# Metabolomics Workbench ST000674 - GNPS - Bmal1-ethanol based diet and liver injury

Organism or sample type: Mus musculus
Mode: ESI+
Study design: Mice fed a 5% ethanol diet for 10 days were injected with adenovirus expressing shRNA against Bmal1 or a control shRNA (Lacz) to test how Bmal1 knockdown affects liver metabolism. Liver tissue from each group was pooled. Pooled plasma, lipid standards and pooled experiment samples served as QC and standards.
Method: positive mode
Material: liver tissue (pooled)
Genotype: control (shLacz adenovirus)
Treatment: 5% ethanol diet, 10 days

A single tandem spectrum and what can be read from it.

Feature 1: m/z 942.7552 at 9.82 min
- faint (below 10%): 311.2419 / 313.2739 [C19H37O3+] / 339.2898 [C21H39O3+] / 577.5180 [C37H69O4+] / 599.5023 [C39H67O4+] / 621.4871 [C41H65O4+] / 625.5173 [C41H69O4+] / 643.5292 [C41H71O5+] / 669.4880 [C45H65O4+]
- moderate (10-30%): 597.4875 [C39H65O4+] / 603.5341 [C39H71O4+] / 623.5034 [C41H67O4+] / 925.7384
- intense (above 30% of base peak): 942.7573 [C61H100NO6+ (precursor)]
Assignment: [M+NH4]+ of TG 58:11, C61H96O6 (rule-based lipid annotation).
